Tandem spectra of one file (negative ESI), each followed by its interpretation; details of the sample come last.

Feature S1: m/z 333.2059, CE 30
83.052/15 C5H7O-
95.049/19 C6H7O-
99.079/8
117.041/21
120.057/9
121.100/11
125.066/20
135.083/9 C9H11O-
143.068/50
147.120/10
149.096/13 C10H13O-
175.112/9 C12H15O-
181.082/9
184.073/15
187.149/39 C14H19-
203.178/10
217.159/8 C15H21O-
230.169/12
253.192/13
261.218/9
271.206/100 C19H27O-
289.211/8
What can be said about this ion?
Ion C20H29O4-, likely [M-H]- of C20H30O4; structure open. Confidence 0.92. Observed at 1.9 min.

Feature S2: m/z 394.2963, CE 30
61.989/19
74.027/27
87.006/2
104.031/15
112.040/6 C5H6NO2-
124.009/17
142.047/28
143.061/3
144.045/6 C9H6NO-
177.027/10
179.038/16
182.042/11
227.055/20
320.292/28 C21H38NO-
320.305/5
332.296/100 C22H38NO-
346.274/97 C22H36NO2-
364.268/15
364.286/72 C22H38NO3-
394.295/5 C23H40NO4- precursor
Best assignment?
Composition C23H40NO4-; not identified further. Class: Carboxylic acids and derivatives. Confidence 0.96. Observed at 1.7 min.

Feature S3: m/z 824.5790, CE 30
301.209/5
644.589/6
644.609/4
662.623/7
750.497/5
750.542/100 C43H77NO7P-
What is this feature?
Composition C46H83NO9P-; not identified further. Class: Glycerophospholipids. Confidence 0.99. Observed at 1.6 min.

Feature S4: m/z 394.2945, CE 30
41.999/3
61.988/4
74.026/25 C2H4NO2-
104.035/10 C3H6NO3-
106.008/3
124.036/6
142.049/8 C6H8NO3-
144.064/22
166.012/2
174.050/2
177.022/11
227.066/5
266.157/3
289.240/23 C16H33O4-
320.291/15
332.301/89
346.273/74 C22H36NO2-
346.290/14
364.281/100 C22H38NO3-
394.299/34 C23H40NO4- precursor
What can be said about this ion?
Ion C23H40NO4-, likely [M-H]- of C23H41NO4; structure open. Class: Carboxylic acids and derivatives. Confidence 0.93. Observed at 1.7 min.

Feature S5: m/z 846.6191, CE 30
61.988/1
458.275/1
619.396/1
630.583/1 C41H76NO3-
657.489/1
657.512/1
772.584/1 C44H83ClNO7-
808.622/3
810.640/16 C47H88NO9-
846.621/100 C47H89ClNO9- precursor
What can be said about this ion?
Lipid HexCer 41:2;O3 (C47H89NO9, [M+Cl]-); chains and positions are not fixed. Another ion of the same compound would help confirm this. Confidence 0.91. Observed at 1.7 min.

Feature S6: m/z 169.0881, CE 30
41.004/99 C2HO-
43.020/76 C2H3O-
67.020/10 C4H3O-
69.036/53 C4H5O-
80.028/46
95.050/100 C6H7O-
96.963/50
97.063/38
151.086/47
Identity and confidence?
Composition C9H13O3-; not identified further. Confidence 1.00. Observed at 1.7 min.

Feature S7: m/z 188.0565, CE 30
40.020/80 C2H2N-
41.999/18 CNO-
43.017/18 C2H3O-
44.024/14
45.035/13 C2H5O-
59.014/15 C2H3O2-
61.989/100
71.012/30 C3H3O2-
87.007/38 C3H3O3-
88.013/5
99.008/46 C4H3O3-
100.012/35
Best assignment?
Composition C7H10NO5-; not identified further. Confidence 1.00. Observed at 1.7 min.

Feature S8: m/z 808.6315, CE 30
89.021/1
119.034/1 C4H7O4-
179.058/1
628.545/1
628.575/6 C45H74N-
628.600/2 C42H78NO2-
646.580/5 C41H76NO4-
758.600/1 C46H80NO7-
808.635/100 C47H86NO9- precursor
Best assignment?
Ion C47H86NO9-, likely [M-H]- of C47H87NO9; structure open. Class: Sphingolipids. Confidence 0.95. Observed at 1.7 min.

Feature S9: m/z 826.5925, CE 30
303.231/6 C20H31O2-
705.490/6
752.560/100
782.614/10
Identity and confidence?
Composition C46H85NO9P-; not identified further. Class: Glycerophospholipids. Confidence 0.92. Observed at 1.7 min.

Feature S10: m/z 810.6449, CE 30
179.059/1
630.575/3
630.601/1
648.582/1 C37H78NO7-
808.069/1
810.651/100 C47H88NO9- precursor
What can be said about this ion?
Lipid HexCer 41:2;O3 (C47H89NO9, [M-H]-); chains and positions are not fixed. Confidence 0.95. Observed at 1.6 min.

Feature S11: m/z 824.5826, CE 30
301.220/7 C20H29O2-
466.324/5
750.542/100 C43H77NO7P-
796.631/9
Which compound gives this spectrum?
Composition C46H83NO9P-; not identified further. Class: Glycerophospholipids. Confidence 0.99. Observed at 1.7 min.

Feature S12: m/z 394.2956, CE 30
41.998/7 CNO-
61.988/24
74.025/24 C2H4NO2-
104.033/4
136.060/22 C4H10NO4-
142.050/33 C6H8NO3-
143.052/13
227.059/6
320.288/20
332.299/68 C22H38NO-
346.277/77 C22H36NO2-
364.269/29
364.285/100 C22H38NO3-
What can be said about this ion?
Composition C23H40NO4-; not identified further. Class: Carboxylic acids and derivatives. Confidence 0.96. Observed at 1.6 min.

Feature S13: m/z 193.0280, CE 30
79.957/15
80.966/100 HO3S-
136.007/15 C3H6NO3S-
148.001/12
166.018/21 C4H8NO4S-
Which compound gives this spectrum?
Ion C5H9N2O4S-, likely [M-H]- of C5H10N2O4S; structure open. Confidence 0.99. Observed at 1.9 min.

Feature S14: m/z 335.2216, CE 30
59.014/6 C2H3O2-
83.049/20 C5H7O-
95.048/11 C6H7O-
99.082/5 C6H11O-
123.081/6 C8H11O-
135.079/8
137.100/5
143.072/20 C7H11O3-
155.071/9 C8H11O3-
184.073/6
189.165/23 C14H21-
218.169/9
219.175/8 C15H23O-
232.186/11
245.199/9
255.210/37 C19H27-
273.225/100 C19H29O-
273.249/6
295.122/9
299.210/9
317.214/15 C20H29O3-
335.225/15 C20H31O4- precursor
What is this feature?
Composition C20H31O4-; not identified further. Confidence 0.97. Observed at 1.8 min.

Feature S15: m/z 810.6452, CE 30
89.024/1 C3H5O3-
119.036/1 C4H7O4-
630.580/6 C41H76NO3-
648.597/2 C41H78NO4-
810.651/100 C47H88NO9- precursor
What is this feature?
Ion C47H88NO9-, likely [M-H]- of C47H89NO9; structure open. Confidence 0.98. Observed at 1.7 min.

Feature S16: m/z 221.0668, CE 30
57.035/2
59.015/100 C2H3O2-
71.016/9
97.029/4 C5H5O2-
113.025/3
What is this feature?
Ion C8H13O7-, likely [M-H]- of C8H14O7; structure open. Confidence 0.92. Observed at 1.7 min.
Ranked candidates for C8H14O7 [M-H]-: CC(=O)OC(C(=O)CO)C(O)C(O)CO (in silico) 11% | [(3S,4R,5R)-3,4,5,6-tetrahydroxy-2-oxohexyl] acetate, CC(=O)OCC(=O)C(O)C(O)C(O)CO 3% | not listed 86%

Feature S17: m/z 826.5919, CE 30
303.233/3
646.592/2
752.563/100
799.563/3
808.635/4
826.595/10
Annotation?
Composition C46H85NO9P-; not identified further. Confidence 0.98. Observed at 1.7 min.

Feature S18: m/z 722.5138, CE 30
303.231/40 C20H31O2-
418.267/1
436.285/4 C21H43NO6P-
720.185/1
722.512/100 C41H73NO7P- precursor
Identity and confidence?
Ion C41H73NO7P-, likely [M-H]- of C41H74NO7P; structure open. Class: Glycerophospholipids. Confidence 0.98. Observed at 1.7 min.

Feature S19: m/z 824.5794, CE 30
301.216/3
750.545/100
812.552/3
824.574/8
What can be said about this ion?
Composition C46H83NO9P-; not identified further. Class: Glycerophospholipids. Confidence 0.99. Observed at 1.8 min.

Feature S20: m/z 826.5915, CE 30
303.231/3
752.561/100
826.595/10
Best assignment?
Ion C46H85NO9P-, likely [M+CH3COO]- of C44H82NO7P; structure open. Class: Glycerophospholipids. Confidence 0.92. Observed at 1.9 min.

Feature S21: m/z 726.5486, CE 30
89.025/1 C3H5O3-
119.033/1 C4H7O4-
179.054/3 C6H11O6-
271.219/1
546.483/10 C35H64NO3-
546.510/1
564.505/3 C35H66NO4-
578.243/1
724.267/1
726.551/100 C41H76NO9- precursor
Which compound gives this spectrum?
Ion C41H76NO9-, likely [M-H]- of C41H77NO9; structure open. Confidence 0.97. Observed at 1.8 min.

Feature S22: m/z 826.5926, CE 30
303.233/5 C20H31O2-
752.552/100 C43H79NO7P-
752.618/3
799.562/5
826.589/10 C46H85NO9P- precursor
What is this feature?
Composition C46H85NO9P-; not identified further. Class: Glycerophospholipids. Confidence 0.98. Observed at 1.8 min.

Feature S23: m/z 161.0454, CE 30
41.003/35 C2HO-
43.020/34 C2H3O-
44.997/11 CHO2-
57.035/93 C3H5O-
59.015/100 C2H3O2-
69.037/11
71.015/39 C3H3O2-
85.027/14
97.033/18
99.930/15
116.935/20
161.048/19
Best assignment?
Level 3: related to the [M-H]- ion of 2,3,4,5-tetrahydroxy-6-oxohexanoic acid, O=CC(O)C(O)C(O)C(O)C(=O)O, with -O2 (-31.9898 Da). 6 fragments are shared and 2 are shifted. Likely C6H10O5, observed as [M-H]-. The formula is firmer than the structure. Observed at 1.8 min.

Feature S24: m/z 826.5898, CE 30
303.233/8 C20H31O2-
466.330/3
749.519/3
752.562/100
752.617/2
767.528/2
799.565/5
What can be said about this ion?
Composition C46H85NO9P-; not identified further. Class: Glycerophospholipids. Confidence 0.98. Observed at 1.7 min.

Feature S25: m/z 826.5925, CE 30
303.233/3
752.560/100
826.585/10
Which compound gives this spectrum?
Composition C46H85NO9P-; not identified further. Class: Glycerophospholipids. Confidence 0.92. Observed at 1.8 min.

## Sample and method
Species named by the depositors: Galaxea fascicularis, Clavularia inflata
Acquired on: ABI Sciex 6600 TripleTOF
Method: HILIC, negative mode
Treatment: control (27 °C)
Material: whole coral holobiont
Time: 72 h
Sample: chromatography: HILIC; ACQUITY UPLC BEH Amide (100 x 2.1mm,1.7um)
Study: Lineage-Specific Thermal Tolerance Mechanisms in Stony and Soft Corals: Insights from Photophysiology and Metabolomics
